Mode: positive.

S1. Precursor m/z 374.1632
[107.0842,0.06]; [114.9821,0.05]; [172.8381,0.06]; [210.0764,0.05] C10H12NO4+; [215.1431,0.06] C15H19O+; [240.2920,0.07]; [241.1228,0.34] C16H17O2+; [243.1380,0.12] C16H19O2+; [259.1326,0.39] C16H19O3+; [293.1195,0.06]; [321.1157,0.34] C17H21O4S+ (loss of 2 H2O + NH3); [339.1269,1.00] C17H23O5S+ (loss of H2O + NH3); [357.1369,0.13] C17H25O6S+ (loss of NH3)
Annotation: Likely formula C17H24O6S ([M+NH4]+, ion C17H28NO6S+). Elutes at 3.5 min.

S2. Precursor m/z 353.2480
[55.9820,0.03]; [61.9117,0.03]; [81.0700,0.08] C6H9+; [83.0857,0.05] C6H11+; [93.0705,0.05] C7H9+; [95.0855,0.09] C7H11+; [105.0697,0.06] C8H9+; [107.0855,0.07] C8H11+; [129.0699,0.08] C10H9+; [131.0857,0.04] C10H11+; [143.0858,0.06] C11H11+; [145.1014,0.07] C11H13+; [155.0859,0.07] C12H11+; [157.1010,0.09] C12H13+; [159.1167,0.05] C12H15+; [169.1011,0.06] C13H13+; [185.1343,0.04]; [197.1329,0.07] C15H17+; [209.1335,0.05] C16H17+; [211.1482,0.36] C16H19+; [225.1623,0.04]; [229.1231,0.05] C15H17O2+; [252.1876,0.05] C19H24+•; [253.1590,0.22] C18H21O+; [271.1701,0.24] C18H23O2+ (loss of C6H10); [285.1855,0.06] C19H25O2+ (loss of C5H8); [288.7693,0.05]; [297.1841,0.06] C20H25O2+ (loss of C4H8); [335.2366,0.15] C24H31O+ (loss of H2O); [343.0880,0.04]; [353.2476,1.00] C24H33O2+ (precursor)
Annotation: Composition C24H33O2+; not identified further. May be an in-source fragment. Elutes at 3.6 min.

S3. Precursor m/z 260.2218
[55.0548,0.05] C4H7+; [69.0703,0.06] C5H9+; [81.0699,0.09] C6H9+; [85.9027,0.05]; [91.9142,0.05]; [95.0853,0.08] C7H11+; [97.0644,0.05] C6H9O+; [105.0701,0.08] C8H9+; [119.0854,0.07] C9H11+; [127.9382,0.05]; [133.1018,0.06] C10H13+; [147.0798,0.07]; [148.1904,0.05]; [159.1195,0.06]; [189.1637,0.08] C14H21+ (loss of H9NO3); [201.1279,0.11]; [215.1793,0.22]; [224.2008,0.70] C14H26NO+ (loss of 2 H2O); [242.1239,0.05]; [242.2116,1.00] C14H28NO2+ (loss of H2O); [260.2215,0.48] C14H30NO3+ (precursor)
Annotation: Likely formula C14H29NO3 ([M+H]+, ion C14H30NO3+). Elutes at 3.6 min.

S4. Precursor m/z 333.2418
[58.0656,0.17]; [81.0702,0.08] C6H9+; [91.0543,0.66] C7H7+; [93.0699,0.18] C7H9+; [95.0855,0.23] C7H11+; [105.0702,0.07] C8H9+; [107.0858,0.22] C8H11+; [109.1014,0.23] C8H13+; [119.0853,0.08] C9H11+; [121.1013,0.17] C9H13+; [130.0651,0.16]; [131.0854,0.06] C10H11+; [133.1018,0.14] C10H13+; [135.1168,0.08] C10H15+; [143.0857,0.06] C11H11+; [145.1013,0.20] C11H13+; [147.1169,0.21] C11H15+; [149.0963,0.16] C10H13O+; [149.1325,0.07] C11H17+; [159.1173,0.18] C12H15+; [161.1330,0.06] C12H17+; [163.1119,0.07] C11H15O+; [171.1170,0.06] C13H15+; [175.1113,0.08] C12H15O+; [187.1489,0.05] C14H19+; [189.0904,0.06] C12H13O2+; [209.1041,0.17]; [227.1432,0.05]; [242.2125,0.18]; [251.1814,0.06]; [269.1902,0.08] C19H25O+ (loss of C2H8O2); [287.2011,0.15] C19H27O2+ (loss of C2H6O); [297.2210,0.27] C21H29O+ (loss of 2 H2O); [315.1969,0.06]; [315.2324,0.29] C21H31O2+ (loss of H2O); [333.2423,1.00] C21H33O3+ (precursor)
Annotation: Composition C21H33O3+; not identified further. Elutes at 3.5 min.

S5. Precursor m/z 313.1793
[67.0548,0.09] C5H7+; [71.9603,0.07]; [81.0702,0.12] C6H9+; [83.0858,0.19] C6H11+; [93.0701,0.09] C7H9+; [95.0860,0.11] C7H11+; [97.0648,0.08] C6H9O+; [105.0704,0.09] C8H9+; [107.0860,0.12] C8H11+; [111.0445,0.11] C6H7O2+; [121.1012,0.08] C9H13+; [125.0599,0.09] C7H9O2+; [126.0917,0.10]; [133.1014,0.08] C10H13+; [143.0864,0.08] C11H11+; [145.1021,0.12] C11H13+; [148.0763,0.10]; [159.1178,0.11] C12H15+; [169.1016,0.09] C13H13+; [171.1175,0.20] C13H15+; [174.8996,0.07]; [183.1173,0.11] C14H15+; [189.1282,0.14] C13H17O+; [195.1181,0.10]; [199.1483,0.08] C15H19+; [207.1177,0.24] C16H15+; [209.1330,0.09] C16H17+; [221.1337,0.10] C17H17+ (loss of C3H8O3); [248.9017,0.13]; [249.1637,0.75] C19H21+ (loss of CH2O2 + H2O); [266.9113,0.10]; [267.1744,0.60] C19H23O+ (loss of CH2O2); [277.1609,0.09]; [295.1708,0.36] C20H23O2+ (loss of H2O); [295.2042,0.16]; [313.1803,1.00] C20H25O3+ (precursor)
Annotation: Composition C20H25O3+; not identified further. Elutes at 3.5 min.

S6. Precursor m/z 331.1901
[81.0701,0.23] C6H9+; [93.0700,0.11] C7H9+; [95.0857,0.21] C7H11+; [105.0698,0.09] C8H9+; [107.0857,0.38] C8H11+; [109.1013,0.11] C8H13+; [117.0697,0.07] C9H9+; [119.0859,0.07] C9H11+; [121.1010,0.12] C9H13+; [131.0853,0.07] C10H11+; [133.1013,0.14] C10H13+; [145.1013,0.10] C11H13+; [145.9249,0.06]; [147.1165,0.08] C11H15+; [149.0963,0.09] C10H13O+; [157.1013,0.09] C12H13+; [159.1177,0.08] C12H15+; [169.1013,0.11] C13H13+; [171.1171,0.10] C13H15+; [183.1172,0.11] C14H15+; [187.1486,0.09] C14H19+; [191.1068,0.08] C12H15O2+; [195.1157,0.08]; [199.1474,0.08] C15H19+; [211.1108,0.08]; [225.1289,0.07]; [225.1639,0.28] C17H21+; [235.1473,0.10] C18H19+ (loss of C2H8O4); [249.1651,0.09] C19H21+ (loss of CH6O4); [255.1731,0.12]; [267.1743,0.24] C19H23O+ (loss of CH2O2 + H2O); [285.1848,0.29] C19H25O2+ (loss of CH2O2); [295.2061,0.23]; [313.1836,0.07]; [313.2167,0.36]; [331.1899,1.00] C20H27O4+ (precursor)
Annotation: Composition C20H27O4+; not identified further. Elutes at 3.5 min.

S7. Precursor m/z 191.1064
[55.0185,0.03]; [67.0545,0.09] C5H7+; [79.0546,0.10] C6H7+; [81.0701,0.10] C6H9+; [91.0545,0.09] C7H7+; [93.0699,0.15] C7H9+ (loss of C5H6O2); [97.0650,0.03] C6H9O+ (loss of C6H6O); [105.0699,0.10] C8H9+ (loss of C4H6O2); [107.0010,0.02]; [107.0491,0.05] C7H7O+ (loss of C5H8O); [107.0856,0.08] C8H11+ (loss of C4H4O2); [107.9606,0.03]; [117.0701,0.05] C9H9+ (loss of C3H6O2); [119.0856,0.11] C9H11+ (loss of C3H4O2); [121.0648,0.04] C8H9O+ (loss of C4H6O); [121.1013,0.13] C9H13+ (loss of C3H2O2); [129.0699,0.06] C10H9+ (loss of C2H6O2); [131.0856,0.31] C10H11+ (loss of C2H4O2); [133.0651,0.04] C9H9O+ (loss of C3H6O); [135.1169,0.14] C10H15+ (loss of C2O2); [144.0898,0.03]; [145.0651,0.05] C10H9O+ (loss of C2H6O); [145.1015,0.40] C11H13+ (loss of CH2O2); [146.1049,0.03]; [147.1172,0.05] C11H15+ (loss of CO2); [149.0964,0.10] C10H13O+ (loss of C2H2O); [155.0862,0.05] C12H11+ (loss of 2 H2O); [163.1118,0.70] C11H15O+ (loss of CO); [173.0963,0.30] C12H13O+ (loss of H2O); [181.1797,0.02]; [191.1067,1.00] C12H15O2+ (precursor)
Annotation: Composition C12H15O2+; not identified further. Elutes at 3.5 min.

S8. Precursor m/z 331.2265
[81.0702,0.28] C6H9+; [91.0544,0.18] C7H7+; [93.0700,0.62] C7H9+; [95.0857,0.53] C7H11+; [105.0698,0.21] C8H9+; [107.0857,0.27] C8H11+; [109.1016,0.19] C8H13+; [116.9958,0.15]; [119.0857,0.52] C9H11+; [121.1009,0.20] C9H13+; [121.9624,0.14]; [130.0647,0.17]; [131.0857,0.28] C10H11+; [133.1014,0.21] C10H13+; [135.1173,0.20] C10H15+; [145.1010,0.32] C11H13+; [147.1174,0.30] C11H15+; [149.0965,0.19] C10H13O+; [157.1010,0.26] C12H13+; [159.1172,0.61] C12H15+; [161.0968,0.16] C11H13O+; [165.0903,0.15] C10H13O2+; [169.1014,0.19] C13H13+; [173.1326,0.22] C13H17+; [183.1173,0.17] C14H15+; [185.0968,0.14] C13H13O+; [201.7923,0.15]; [211.1480,0.19] C16H19+; [225.1637,0.21] C17H21+; [235.1474,0.15] C18H19+ (loss of C3H12O3); [250.1738,0.19]; [267.1755,0.31] C19H23O+ (loss of C2H8O2); [285.1849,0.71] C19H25O2+ (loss of C2H6O); [313.1819,0.20]; [313.2157,0.63] C21H29O2+ (loss of H2O); [331.2271,1.00] C21H31O3+ (precursor)
Annotation: Likely formula C21H30O3 ([M+H]+, ion C21H31O3+). Elutes at 3.5 min.
Candidates for C21H30O3 [M+H]+, with the chance of each: Bezisterim, C#CC1(O)CCC2C3C(O)C=C4CC(O)CCC4(C)C3CCC21C, p=0.41 | Dehydroepiandrosterone acetate, CC(=O)OC1CCC2(C)C(=CCC3C4CCC(=O)C4(C)CCC32)C1, p=0.05 | 16,17-Epoxypregnenolone, CC(=O)C12OC1CC1C3CC=C4CC(O)CCC4(C)C3CCC12C, p=0.05 | CC1OC(=O)C23CCC4C(CC=C5CC(O)CCC54C)C2CCC13, p=0.05 | something else, p=0.44

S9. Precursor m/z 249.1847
[58.9018,0.05]; [69.0704,0.07] C5H9+; [79.0550,0.05] C6H7+; [81.0705,0.26] C6H9+; [83.0857,0.06] C6H11+; [84.9599,0.06]; [93.0699,0.37] C7H9+; [95.0855,0.46] C7H11+; [105.0702,0.09] C8H9+; [107.0855,0.52] C8H11+; [109.1017,0.25] C8H13+; [111.0805,0.05] C7H11O+; [119.0858,0.10] C9H11+; [121.1017,0.30] C9H13+; [131.0849,0.06] C10H11+; [133.1017,0.28] C10H13+; [135.1169,0.49] C10H15+; [137.0598,0.06] C8H9O2+; [145.1019,0.06] C11H13+; [147.1170,0.11] C11H15+; [149.1327,0.12] C11H17+; [153.0913,0.08] C9H13O2+ (loss of C7H12); [157.1016,0.10]; [161.0977,0.06]; [179.1072,0.05] C11H15O2+ (loss of C5H10); [187.0764,0.06]; [189.0911,0.10]; [189.1276,0.08] C13H17O+ (loss of C3H8O); [189.1649,0.28] C14H21+ (loss of C2H4O2); [193.1236,0.21]; [203.1073,0.19]; [203.1430,0.06] C14H19O+ (loss of C2H6O); [213.1646,0.24] C16H21+ (loss of 2 H2O); [231.1040,0.07]; [231.1755,0.29] C16H23O+ (loss of H2O); [249.1848,1.00] C16H25O2+ (precursor)
Annotation: Composition C16H25O2+; not identified further. Elutes at 3.5 min.

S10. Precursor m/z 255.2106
[67.0547,0.02] C5H7+; [79.0543,0.02] C6H7+; [81.0702,0.08] C6H9+; [83.0859,0.01] C6H11+; [84.9598,0.02]; [91.0541,0.01] C7H7+; [93.0699,0.04] C7H9+; [95.0855,0.05] C7H11+; [105.0701,0.08] C8H9+; [107.0856,0.05] C8H11+; [109.1013,0.05] C8H13+; [119.0856,0.04] C9H11+; [121.1015,0.09] C9H13+; [131.0854,0.07] C10H11+; [133.1009,0.08] C10H13+; [135.1171,0.05] C10H15+; [143.0853,0.01] C11H11+; [145.1012,0.11] C11H13+; [147.1171,0.09] C11H15+; [149.1322,0.01] C11H17+; [157.1018,0.01] C12H13+ (loss of C7H14); [159.1171,0.15] C12H15+ (loss of C7H12); [161.1325,0.04] C12H17+ (loss of C7H10); [171.1167,0.04] C13H15+ (loss of C6H12); [173.1323,0.11] C13H17+ (loss of C6H10); [175.1480,0.02] C13H19+ (loss of C6H8); [185.1319,0.07] C14H17+ (loss of C5H10); [187.1489,0.02] C14H19+ (loss of C5H8); [199.1481,0.08] C15H19+ (loss of C4H8); [204.9329,0.01]; [213.1644,0.06] C16H21+ (loss of C3H6); [227.1801,0.02] C17H23+ (loss of C2H4); [232.9286,0.05]; [243.0286,0.01]; [250.9392,0.02]; [255.2107,1.00] C19H27+ (precursor)
Annotation: Composition C19H27+; not identified further. Likely class: Steroids and steroid derivatives. Elutes at 3.5 min.

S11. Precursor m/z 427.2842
[81.0702,0.29] C6H9+; [95.0855,0.24] C7H11+; [101.0599,0.08] C5H9O2+; [105.0701,0.10] C8H9+; [107.0859,0.08] C8H11+; [113.0966,0.20] C7H13O+; [113.1036,0.06]; [121.1016,0.07] C9H13+; [123.0799,0.06] C8H11O+; [143.0869,0.07]; [157.1012,0.11] C12H13+; [169.1016,0.07] C13H13+; [171.1171,0.09] C13H15+; [209.1328,0.09] C16H17+; [223.1488,0.15] C17H19+; [251.1797,0.08] C19H23+; [359.6715,0.07]; [363.2704,0.23]; [381.2812,0.15]; [382.4427,0.06]; [387.2145,0.14]; [397.2849,0.07]; [409.2741,0.66] C27H37O3+ (loss of H2O); [410.2781,0.10]; [427.2830,1.00] C27H39O4+ (precursor)
Annotation: Composition C27H39O4+; not identified further. Elutes at 3.5 min.

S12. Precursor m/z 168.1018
[55.0184,0.02]; [84.9599,0.25]; [85.9632,0.01]; [102.9704,0.04]; [108.0809,1.00] C7H10N+ (loss of C2H4O2); [109.0843,0.03]; [126.9557,0.01]; [150.0915,0.05] C9H12NO+ (loss of H2O); [168.1021,0.18] C9H14NO2+ (precursor)
Annotation: Likely formula C9H13NO2 ([M+H]+, ion C9H14NO2+). Elutes at 3.4 min.

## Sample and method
Sample origin: Rattus norvegicus
MS platform: Q Exactive
Preparation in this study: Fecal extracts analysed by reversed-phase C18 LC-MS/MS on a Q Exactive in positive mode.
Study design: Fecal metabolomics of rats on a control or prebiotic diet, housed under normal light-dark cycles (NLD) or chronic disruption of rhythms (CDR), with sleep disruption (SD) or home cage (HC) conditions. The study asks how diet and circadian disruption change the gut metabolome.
Sample metadata: treatment: control diet; material: feces; setting: chronic disruption of rhythms
Study: ONR Primary - Rat - fecal
